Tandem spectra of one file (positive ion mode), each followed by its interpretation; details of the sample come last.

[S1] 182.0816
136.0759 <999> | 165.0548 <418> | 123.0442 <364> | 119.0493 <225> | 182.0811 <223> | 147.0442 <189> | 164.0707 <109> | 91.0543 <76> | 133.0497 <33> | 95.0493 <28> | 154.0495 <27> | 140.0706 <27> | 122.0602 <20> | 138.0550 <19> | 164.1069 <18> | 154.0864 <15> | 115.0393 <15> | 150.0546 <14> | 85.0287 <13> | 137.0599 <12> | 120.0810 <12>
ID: [M+H]+ of Tyrosine (C9H11NO3); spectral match. NC(Cc1ccc(O)cc1)C(=O)O. (Organic acids and derivatives / Carboxylic acids and derivatives). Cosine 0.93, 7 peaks. RT = 54 s.
Fragment ions: 182.0811 C9H12NO3+ precursor; 165.0548 C9H9O3+ loss of NH3; 147.0442 C9H7O2+ loss of H2O + NH3; 137.0599 C8H9O2+ loss of CH3NO; 136.0759 C8H10NO+ loss of CH2O2; 123.0442 C7H7O2+ loss of C2H5NO; 119.0493 C8H7O+ loss of CH5NO2; 95.0493 C6H7O+ loss of C3H5NO2; 91.0543 C7H7+ loss of C2H5NO3

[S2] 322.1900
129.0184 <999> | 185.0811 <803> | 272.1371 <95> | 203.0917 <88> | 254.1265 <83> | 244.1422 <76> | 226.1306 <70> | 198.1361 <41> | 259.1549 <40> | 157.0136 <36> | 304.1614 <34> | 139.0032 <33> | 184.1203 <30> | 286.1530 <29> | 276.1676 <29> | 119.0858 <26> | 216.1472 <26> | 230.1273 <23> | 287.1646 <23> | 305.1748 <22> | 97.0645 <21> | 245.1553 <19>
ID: No annotation. RT = 48 s

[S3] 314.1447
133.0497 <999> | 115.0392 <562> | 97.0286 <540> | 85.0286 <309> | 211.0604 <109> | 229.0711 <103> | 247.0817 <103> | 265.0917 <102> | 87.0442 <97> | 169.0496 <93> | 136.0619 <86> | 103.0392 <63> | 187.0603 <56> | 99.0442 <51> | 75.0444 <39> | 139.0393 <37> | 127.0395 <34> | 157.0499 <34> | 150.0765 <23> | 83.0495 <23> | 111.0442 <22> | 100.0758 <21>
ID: C11H24NO9+; most likely C11H20O9 as [M+NH4]+. No structure assigned. Likely class: Organooxygen compounds. RT = 53 s.
Fragment ions: 265.0917 C10H17O8+ loss of CH7NO; 247.0817 C10H15O7+ loss of CH9NO2; 229.0711 C10H13O6+ loss of CH11NO3; 211.0604 C10H11O5+; 187.0603 C8H11O5+; 169.0496 C8H9O4+; 133.0497 C5H9O4+; 115.0392 C5H7O3+; 103.0392 C4H7O3+; 99.0442 C5H7O2+; 97.0286 C5H5O2+; 87.0442 C4H7O2+; 85.0286 C4H5O2+

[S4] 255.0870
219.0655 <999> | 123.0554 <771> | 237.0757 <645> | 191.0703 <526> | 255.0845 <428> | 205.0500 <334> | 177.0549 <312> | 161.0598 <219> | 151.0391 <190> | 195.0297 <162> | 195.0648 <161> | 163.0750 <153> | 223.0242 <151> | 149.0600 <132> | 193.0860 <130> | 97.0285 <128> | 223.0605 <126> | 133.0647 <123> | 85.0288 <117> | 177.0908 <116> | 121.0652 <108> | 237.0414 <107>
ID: C12H15O6+; most likely C12H14O6 as [M+H]+. No structure assigned. RT = 42 s.
Fragment ions: 255.0845 C12H15O6+ precursor; 237.0757 C12H13O5+ loss of H2O; 223.0605 C11H11O5+ loss of CH4O; 219.0655 C12H11O4+ loss of 2 H2O; 205.0500 C11H9O4+ loss of CH6O2; 195.0648 C10H11O4+ loss of C2H4O2; 195.0297 C9H7O5+ loss of C3H8O; 193.0860 C11H13O3+ loss of CH2O3; 191.0703 C11H11O3+ loss of CH2O2 + H2O; 177.0908 C11H13O2+ loss of CH2O4; 177.0549 C10H9O3+ loss of C2H6O3; 163.0750 C10H11O2+ loss of C2H4O4; 161.0598 C10H9O2+ loss of C2H6O4; 151.0391 C8H7O3+; 149.0600 C9H9O2+; 133.0647 C9H9O+; 121.0652 C8H9O+; 97.0285 C5H5O2+; 85.0288 C4H5O2+

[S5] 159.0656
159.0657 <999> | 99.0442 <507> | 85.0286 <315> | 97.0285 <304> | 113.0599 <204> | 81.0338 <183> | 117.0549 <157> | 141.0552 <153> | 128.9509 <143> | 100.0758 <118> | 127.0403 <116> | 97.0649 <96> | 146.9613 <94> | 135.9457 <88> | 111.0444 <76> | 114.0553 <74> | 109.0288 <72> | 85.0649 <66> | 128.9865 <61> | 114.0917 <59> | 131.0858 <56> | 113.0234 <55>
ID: Ion formula C7H11O4+; adduct and structure open. RT = 56 s.
Fragment ions: 159.0657 C7H11O4+ precursor; 141.0552 C7H9O3+ loss of H2O; 117.0549 C5H9O3+ loss of C2H2O; 113.0599 C6H9O2+ loss of CH2O2; 113.0234 C5H5O3+ loss of C2H6O; 111.0444 C6H7O2+ loss of CH4O2; 109.0288 C6H5O2+ loss of CH6O2; 99.0442 C5H7O2+ loss of C2H4O2; 97.0649 C6H9O+ loss of CH2O3; 97.0285 C5H5O2+ loss of C2H6O2; 85.0649 C5H9O+ loss of C2H2O3; 85.0286 C4H5O2+ loss of C3H6O2; 81.0338 C5H5O+ loss of C2H6O3

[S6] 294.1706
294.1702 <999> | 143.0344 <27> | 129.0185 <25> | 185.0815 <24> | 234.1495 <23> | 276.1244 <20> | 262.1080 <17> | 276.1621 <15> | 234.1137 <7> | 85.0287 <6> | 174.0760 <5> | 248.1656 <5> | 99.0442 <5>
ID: Tentative composition C16H24NO4+. RT = 41 s.
Fragment ions: 294.1702 C16H24NO4+ precursor; 248.1656 C15H22NO2+ loss of CH2O2; 234.1495 C14H20NO2+ loss of C2H4O2; 234.1137 C13H16NO3+ loss of C3H8O; 185.0815 C9H13O4+; 174.0760 C7H12NO4+; 143.0344 C6H7O4+; 129.0185 C5H5O4+; 99.0442 C5H7O2+; 85.0287 C4H5O2+

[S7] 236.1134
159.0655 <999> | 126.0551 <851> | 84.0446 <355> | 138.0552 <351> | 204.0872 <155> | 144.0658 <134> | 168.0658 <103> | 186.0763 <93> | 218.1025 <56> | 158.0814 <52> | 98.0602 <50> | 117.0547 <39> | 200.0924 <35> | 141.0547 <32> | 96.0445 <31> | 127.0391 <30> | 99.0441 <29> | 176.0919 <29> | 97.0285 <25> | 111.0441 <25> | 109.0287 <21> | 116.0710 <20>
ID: C9H18NO6+; most likely C9H17NO6 as [M+H]+. No structure assigned. RT = 52 s.
Fragment ions: 218.1025 C9H16NO5+ loss of H2O; 204.0872 C8H14NO5+ loss of CH4O; 186.0763 C8H12NO4+ loss of CH6O2; 168.0658 C8H10NO3+ loss of CH8O3; 159.0655 C7H11O4+ loss of C2H7NO2; 158.0814 C7H12NO3+ loss of C2H6O3; 144.0658 C6H10NO3+ loss of C3H8O3; 138.0552 C7H8NO2+ loss of C2H10O4; 126.0551 C6H8NO2+; 98.0602 C5H8NO+; 84.0446 C4H6NO+

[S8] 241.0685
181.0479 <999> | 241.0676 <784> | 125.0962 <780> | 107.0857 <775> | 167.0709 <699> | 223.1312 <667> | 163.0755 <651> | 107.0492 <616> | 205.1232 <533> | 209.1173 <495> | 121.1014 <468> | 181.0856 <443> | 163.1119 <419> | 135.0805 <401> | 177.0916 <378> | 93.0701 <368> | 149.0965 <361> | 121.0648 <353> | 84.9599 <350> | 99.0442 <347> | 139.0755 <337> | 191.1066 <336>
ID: C9H14NaO6+; most likely C9H14O6 as [M+Na]+. No structure assigned. RT = 48 s.
Fragment ions: 241.0676 C9H14NaO6+ precursor; 181.0479 C7H10NaO4+ loss of C2H4O2; 167.0709 C9H11O3+ loss of H3NaO3; 139.0755 C8H11O2+; 121.0648 C8H9O+; 107.0492 C7H7O+; 99.0442 C5H7O2+; 93.0701 C7H9+

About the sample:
Source given for the study: environmental samples
Acquired on: Q Exactive
Material: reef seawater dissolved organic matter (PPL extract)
Setting: coral reef, Moorea
Extract: solid-phase extraction (PPL)
Data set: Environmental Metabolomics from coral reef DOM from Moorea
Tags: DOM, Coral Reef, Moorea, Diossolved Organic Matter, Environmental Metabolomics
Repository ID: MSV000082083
